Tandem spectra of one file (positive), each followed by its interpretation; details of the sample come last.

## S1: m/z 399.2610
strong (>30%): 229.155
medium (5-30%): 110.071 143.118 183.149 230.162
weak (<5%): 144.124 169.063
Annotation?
C19H35N4O5+; most likely C19H34N4O5 as [M+H]+. No structure assigned. Confidence 0.94. tR 2.9 min.
Peak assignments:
m/z 110.071 C5H8N3+
m/z 143.118 C7H15N2O+
m/z 183.149 C10H19N2O+
m/z 229.155 C11H21N2O3+
Ranked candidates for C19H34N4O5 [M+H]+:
CCC(C)C(NC(=O)C1CCCN1C(=O)C(NC(=O)C(C)N)C(C)C)C(=O)O 0.18
not listed 0.82

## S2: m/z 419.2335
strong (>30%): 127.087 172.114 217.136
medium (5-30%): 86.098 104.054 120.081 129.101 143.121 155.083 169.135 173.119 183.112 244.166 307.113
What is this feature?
C18H35N4O5S+; most likely C18H34N4O5S as [M+H]+. No structure assigned. Confidence 0.92. tR 3.1 min.
Peak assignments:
m/z 86.098 C5H12N+
m/z 104.054 C4H10NS+
m/z 120.081 C8H10N+
m/z 127.087 C6H11N2O+
m/z 129.101 C6H13N2O+
m/z 155.083 C7H11N2O2+
m/z 169.135 C9H17N2O+
m/z 172.114 C9H18NS+
m/z 183.112 C9H15N2O2+
m/z 244.166 C11H22N3O3+
Ranked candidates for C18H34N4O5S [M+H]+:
CSCCC(N)C(=O)NC(CC(C)C)C(=O)NCC(=O)NC(C(=O)O)C(C)C (in silico) 0.07
CCC(C)C(NC(=O)C(N)CCSC)C(=O)NCC(=O)NC(C(=O)O)C(C)C (in silico) 0.04
not listed 0.89

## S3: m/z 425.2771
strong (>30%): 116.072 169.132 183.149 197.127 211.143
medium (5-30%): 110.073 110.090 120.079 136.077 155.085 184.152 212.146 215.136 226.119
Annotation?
C21H37N4O5+; most likely C21H36N4O5 as [M+H]+. No structure assigned. Confidence 0.91. tR 3.1 min.
Peak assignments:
m/z 116.072 C5H10NO2+
m/z 136.077 C8H10NO+
m/z 155.085 C12H11+
m/z 169.132 C9H17N2O+
m/z 183.149 C10H19N2O+
m/z 197.127 C10H17N2O2+
m/z 211.143 C11H19N2O2+
m/z 226.119 C10H16N3O3+
Ranked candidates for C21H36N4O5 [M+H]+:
CC(C)CC(N)C(=O)N1CCCC1C(=O)NC(C(=O)N1CCCC1C(=O)O)C(C)C (in silico) 0.14
CCC(C)C(N)C(=O)N1CCCC1C(=O)NC(C(=O)N1CCCC1C(=O)O)C(C)C (in silico) 0.04
not listed 0.82

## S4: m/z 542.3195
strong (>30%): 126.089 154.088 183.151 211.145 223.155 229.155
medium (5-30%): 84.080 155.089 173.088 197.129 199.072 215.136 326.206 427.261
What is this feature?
Composition C22H49NNaO12+; not identified further. This ion alone may not settle the call. Confidence 0.93. tR 3.2 min.
Peak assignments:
m/z 84.080 C5H10N+
m/z 126.089 C5H13NNaO+
m/z 154.088 C8H12NO2+
m/z 223.155 C10H23O5+

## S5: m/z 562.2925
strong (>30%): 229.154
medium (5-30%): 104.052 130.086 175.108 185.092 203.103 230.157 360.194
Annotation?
C24H44N5O8S+; most likely C24H43N5O8S as [M+H]+. No structure assigned. Confidence 0.91. tR 3.2 min.
Peak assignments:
m/z 104.052 C4H10NS+
m/z 130.086 C6H12NO2+
m/z 175.108 C7H15N2O3+
m/z 185.092 C8H13N2O3+
m/z 203.103 C8H15N2O4+
m/z 229.154 C11H21N2O3+

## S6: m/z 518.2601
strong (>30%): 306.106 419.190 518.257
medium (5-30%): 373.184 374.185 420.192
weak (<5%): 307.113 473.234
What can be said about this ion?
C23H37N5NaO7+; most likely C23H37N5O7 as [M+Na]+. No structure assigned. Likely class: Polypeptides. Confidence 0.93. tR 3.3 min.
Peak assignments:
m/z 473.234 C22H34N4NaO6+ (loss of CH3NO)
m/z 518.257 C23H37N5NaO7+ precursor
Ranked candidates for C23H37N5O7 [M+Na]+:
CCC(C)C(NC(=O)C1CCCN1C(=O)CNC(=O)C1CCC(=O)N1)C(=O)NC(C(=O)O)C(C)C (in silico) 0.15
CC(C)CC(NC(=O)C1CCCN1C(=O)CNC(=O)C1CCC(=O)N1)C(=O)NC(C(=O)O)C(C)C (in silico) 0.07
not listed 0.78

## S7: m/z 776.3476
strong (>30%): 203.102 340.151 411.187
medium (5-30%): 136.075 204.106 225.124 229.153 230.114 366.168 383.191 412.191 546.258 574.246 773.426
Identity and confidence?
C35H50N7O13+; most likely C35H49N7O13 as [M+H]+. No structure assigned. Likely class: Polypeptides. Confidence 0.91. tR 3.3 min.
Peak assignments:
m/z 136.075 C8H10NO+
m/z 225.124 C11H17N2O3+
m/z 229.153 C11H21N2O3+

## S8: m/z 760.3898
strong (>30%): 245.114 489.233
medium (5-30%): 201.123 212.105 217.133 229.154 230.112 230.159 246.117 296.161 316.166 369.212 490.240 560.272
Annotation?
C36H54N7O11+; most likely C36H53N7O11 as [M+H]+. No structure assigned. Confidence 0.94. tR 3.3 min.
Peak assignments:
m/z 201.123 C9H17N2O3+
m/z 217.133 C13H17N2O+
m/z 229.154 C11H21N2O3+

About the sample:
Mass spectrometer: maXis
Setting: bioreactor
Treatment: Chenodeoxycholic acid
Time: 0 h
Data set: Bile Acid Bioreactor Samples
